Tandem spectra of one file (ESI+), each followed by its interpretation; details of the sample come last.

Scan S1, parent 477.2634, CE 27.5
83.0497 [21.7] <C5H7O+>, 91.0547 [28.5] <C7H7+>, 93.0704 [27.4] <C7H9+>, 95.0861 [33.4] <C7H11+>, 105.0339 [49.4] <C7H5O+>, 105.0702 [29.0] <C8H9+>, 107.0860 [22.7] <C8H11+>, 119.0858 [37.2] <C9H11+>, 131.0855 [25.5] <C10H11+>, 133.1013 [24.3] <C10H13+>, 143.0857 [24.8] <C11H11+>, 145.1012 [30.4] <C11H13+>, 157.1011 [27.5] <C12H13+>, 187.1115 [22.2] <C13H15O+>, 239.1427 [23.3] <C17H19O+>, 431.2580 [65.4] <C29H35O3+>, 459.2536 [50.0] <C30H35O4+>, 477.2635 [100.0] <C30H37O5+ precursor>
Interpretation: The ion is C30H37O5+.

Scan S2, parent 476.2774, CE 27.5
55.0552 [11.9] <C4H7+>, 62.0609 [35.0] <C2H8NO+>, 67.0550 [36.8] <C5H7+>, 69.0707 [10.6] <C5H9+>, 79.0549 [25.9] <C6H7+>, 81.0706 [30.9] <C6H9+>, 91.0548 [13.1] <C7H7+>, 93.0704 [26.2] <C7H9+>, 95.0861 [25.3] <C7H11+>, 98.9846 [15.3] <H4O4P+>, 105.0339 [12.0] <C7H5O+>, 105.0702 [10.6] <C8H9+>, 107.0862 [12.5] <C8H11+>, 109.1015 [10.7] <C8H13+>, 119.0857 [10.3] <C9H11+>, 121.1013 [9.0] <C9H13+>, 304.2630 [38.9], 335.2580 [100.0] <C21H35O3+>
Interpretation: lysophosphatidylethanolamine; LPE 18:3; C23H42NO7P; [M+H]+.

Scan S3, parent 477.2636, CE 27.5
83.0498 [31.3] <C5H7O+>, 91.0549 [13.2] <C7H7+>, 93.0704 [15.1] <C7H9+>, 95.0861 [16.4] <C7H11+>, 105.0703 [13.9] <C8H9+>, 111.0444 [16.6] <C6H7O2+>, 155.0856 [26.7] <C12H11+>, 169.1012 [25.3] <C13H13+>, 193.1015 [15.9] <C15H13+>, 195.1170 [13.6] <C15H15+>, 197.0962 [13.6] <C14H13O+>, 207.1169 [21.8] <C16H15+>, 219.1171 [12.6] <C17H15+>, 415.2650 [15.6] <C29H35O2+>, 433.2741 [12.9] <C29H37O3+>, 441.2426 [38.8] <C30H33O3+>, 459.2530 [84.0] <C30H35O4+>, 477.2638 [100.0] <C30H37O5+ precursor>
Interpretation: The ion is C30H37O5+.

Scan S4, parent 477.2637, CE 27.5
91.0550 [27.3] <C7H7+>, 93.0704 [34.8] <C7H9+>, 95.0860 [24.1] <C7H11+>, 105.0703 [27.9] <C8H9+>, 119.0858 [27.4] <C9H11+>, 131.0858 [26.0] <C10H11+>, 143.0853 [27.9] <C11H11+>, 145.1012 [22.9] <C11H13+>, 155.0858 [26.1] <C12H11+>, 157.1016 [28.2] <C12H13+>, 169.1012 [27.3] <C13H13+>, 171.0802 [21.9] <C12H11O+>, 195.1168 [27.1] <C15H15+>, 207.1163 [23.9] <C16H15+>, 413.2473 [87.0] <C29H33O2+>, 441.2421 [100.0] <C30H33O3+>, 459.2509 [53.5], 477.2625 [97.9] <C30H37O5+ precursor>
Interpretation: The ion is C30H37O5+.

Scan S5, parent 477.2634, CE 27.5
67.0550 [24.0] <C5H7+>, 69.0813 [32.6], 81.0705 [37.4] <C6H9+>, 83.0498 [47.9] <C5H7O+>, 91.0548 [34.9] <C7H7+>, 93.0704 [39.5] <C7H9+>, 95.0861 [49.9] <C7H11+>, 105.0703 [39.0] <C8H9+>, 119.0857 [46.8] <C9H11+>, 133.1011 [26.1] <C10H13+>, 169.1016 [34.0] <C13H13+>, 197.0961 [26.9] <C14H13O+>, 207.1169 [28.7] <C16H15+>, 215.1066 [35.3] <C14H15O2+>, 431.2595 [36.6] <C29H35O3+>, 441.2424 [64.4] <C30H33O3+>, 459.2529 [96.4] <C30H35O4+>, 477.2636 [100.0] <C30H37O5+ precursor>
Interpretation: The ion is C30H37O5+.

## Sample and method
Organism listed for the study: Schisandra chinensis
Mass spectrometer: Q Exactive
Data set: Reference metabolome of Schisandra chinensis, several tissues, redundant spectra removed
